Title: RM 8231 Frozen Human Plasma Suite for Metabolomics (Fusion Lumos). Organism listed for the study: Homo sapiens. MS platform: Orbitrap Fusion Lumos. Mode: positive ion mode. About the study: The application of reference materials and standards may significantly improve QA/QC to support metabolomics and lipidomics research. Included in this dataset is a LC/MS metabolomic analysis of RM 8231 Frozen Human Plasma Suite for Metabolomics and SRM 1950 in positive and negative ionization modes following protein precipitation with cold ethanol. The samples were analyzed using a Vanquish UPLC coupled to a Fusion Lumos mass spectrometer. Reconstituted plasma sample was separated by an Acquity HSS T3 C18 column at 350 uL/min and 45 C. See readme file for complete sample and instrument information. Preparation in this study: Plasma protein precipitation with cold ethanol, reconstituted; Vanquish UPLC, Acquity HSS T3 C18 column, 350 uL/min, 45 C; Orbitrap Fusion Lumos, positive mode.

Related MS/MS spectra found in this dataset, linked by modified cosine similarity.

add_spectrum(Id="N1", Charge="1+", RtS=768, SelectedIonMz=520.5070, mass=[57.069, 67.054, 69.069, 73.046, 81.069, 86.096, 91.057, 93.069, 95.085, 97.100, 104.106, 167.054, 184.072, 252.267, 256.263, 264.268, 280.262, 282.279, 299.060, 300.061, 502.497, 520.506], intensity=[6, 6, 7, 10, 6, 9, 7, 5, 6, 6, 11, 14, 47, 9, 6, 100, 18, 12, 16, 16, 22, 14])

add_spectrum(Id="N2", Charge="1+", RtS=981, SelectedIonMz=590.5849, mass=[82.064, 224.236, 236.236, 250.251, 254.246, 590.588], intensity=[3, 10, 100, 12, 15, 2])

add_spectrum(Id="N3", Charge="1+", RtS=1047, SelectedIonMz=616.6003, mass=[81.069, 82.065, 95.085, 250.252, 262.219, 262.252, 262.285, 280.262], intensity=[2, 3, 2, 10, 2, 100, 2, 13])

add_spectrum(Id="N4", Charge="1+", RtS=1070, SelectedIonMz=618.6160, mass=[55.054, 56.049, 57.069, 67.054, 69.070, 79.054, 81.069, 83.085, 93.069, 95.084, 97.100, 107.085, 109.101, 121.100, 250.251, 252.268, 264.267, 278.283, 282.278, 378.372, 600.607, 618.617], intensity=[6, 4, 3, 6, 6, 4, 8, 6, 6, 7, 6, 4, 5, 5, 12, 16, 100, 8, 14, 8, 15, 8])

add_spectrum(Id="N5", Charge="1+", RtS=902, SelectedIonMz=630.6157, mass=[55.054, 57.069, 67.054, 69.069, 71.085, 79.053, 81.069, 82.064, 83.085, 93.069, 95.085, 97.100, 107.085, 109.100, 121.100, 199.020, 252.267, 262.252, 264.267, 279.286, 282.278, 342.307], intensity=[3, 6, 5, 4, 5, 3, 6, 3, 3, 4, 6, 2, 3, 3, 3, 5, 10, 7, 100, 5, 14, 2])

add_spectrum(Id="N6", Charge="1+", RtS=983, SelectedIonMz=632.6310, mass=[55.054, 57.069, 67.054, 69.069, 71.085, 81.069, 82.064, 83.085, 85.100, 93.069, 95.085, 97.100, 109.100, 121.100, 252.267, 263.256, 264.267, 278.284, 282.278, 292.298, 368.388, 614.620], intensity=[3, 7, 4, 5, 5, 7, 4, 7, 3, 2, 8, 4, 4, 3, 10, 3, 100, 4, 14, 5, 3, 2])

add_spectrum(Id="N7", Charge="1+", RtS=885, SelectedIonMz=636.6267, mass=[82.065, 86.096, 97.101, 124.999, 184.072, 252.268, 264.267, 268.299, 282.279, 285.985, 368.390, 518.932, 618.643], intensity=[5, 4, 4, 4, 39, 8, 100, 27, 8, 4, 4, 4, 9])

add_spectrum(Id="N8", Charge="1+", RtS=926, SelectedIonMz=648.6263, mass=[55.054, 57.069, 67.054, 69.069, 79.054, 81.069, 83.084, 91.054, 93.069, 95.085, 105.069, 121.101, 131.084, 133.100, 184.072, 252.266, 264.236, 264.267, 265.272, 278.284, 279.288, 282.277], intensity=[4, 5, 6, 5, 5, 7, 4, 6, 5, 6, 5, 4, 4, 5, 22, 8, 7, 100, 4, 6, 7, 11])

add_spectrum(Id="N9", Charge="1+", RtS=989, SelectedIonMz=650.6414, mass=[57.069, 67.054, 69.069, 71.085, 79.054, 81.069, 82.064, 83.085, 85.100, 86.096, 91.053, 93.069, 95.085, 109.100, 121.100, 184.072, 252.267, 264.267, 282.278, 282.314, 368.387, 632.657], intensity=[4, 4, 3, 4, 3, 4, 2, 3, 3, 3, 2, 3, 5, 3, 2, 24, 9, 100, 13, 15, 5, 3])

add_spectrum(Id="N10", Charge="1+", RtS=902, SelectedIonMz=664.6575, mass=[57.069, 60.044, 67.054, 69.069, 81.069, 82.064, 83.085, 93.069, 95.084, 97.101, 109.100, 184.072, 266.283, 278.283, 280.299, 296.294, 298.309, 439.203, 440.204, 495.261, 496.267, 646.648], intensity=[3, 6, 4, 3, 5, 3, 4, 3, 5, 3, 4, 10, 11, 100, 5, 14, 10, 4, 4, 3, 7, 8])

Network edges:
N6 vs N5: delta m/z 2.015, +H2
N6 vs N4: delta m/z 14.015, +CH2
N9 vs N6: delta m/z 18.010, +H2O
N6 vs N1: delta m/z 112.124, +C8H16
N8 vs N5: delta m/z 18.011, +H2O
N4 vs N2: delta m/z 28.031, +C2H4
N9 vs N7: delta m/z 14.015, +CH2
N10 vs N9: delta m/z 14.016, +CH2
N3 vs N2: delta m/z 26.015, +C2H2

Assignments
N6: [M+H-H2O]+ of Cer 18:1;O2/24:0, C42H83NO3 (rule-based lipid annotation).
N5: Level 3: Cer 18:1;O2/24:1 | C42H81NO3 | [M+H-H2O]+.
N4: Fragments are those of a ceramide. Mass fits Cer 18:1;O2/23:0, C41H81NO3, as [M+H-H2O]+. Double-bond positions are not determined.
N9: ceramide; Cer 18:1;O2/24:0; C42H83NO3; [M+H]+.
N1: Fragments are those of a ceramide. Mass fits Cer 18:1;O2/16:0, C34H67NO3, as [M+H-H2O]+.
N8: ceramide; Cer 18:1;O2/24:1; C42H81NO3; [M+H]+.
N2: Composition C39H76NO2+; not identified further. Likely class: Sphingolipids.
N7: ceramide; Cer 18:1;O2/23:0; C41H81NO3; [M+H]+.
N10: Likely formula C43H85NO3 ([M+H]+, ion C43H86NO3+). Estimated probability 0.96.
N3: Composition C41H78NO2+; not identified further. Likely class: Fatty Acyls.
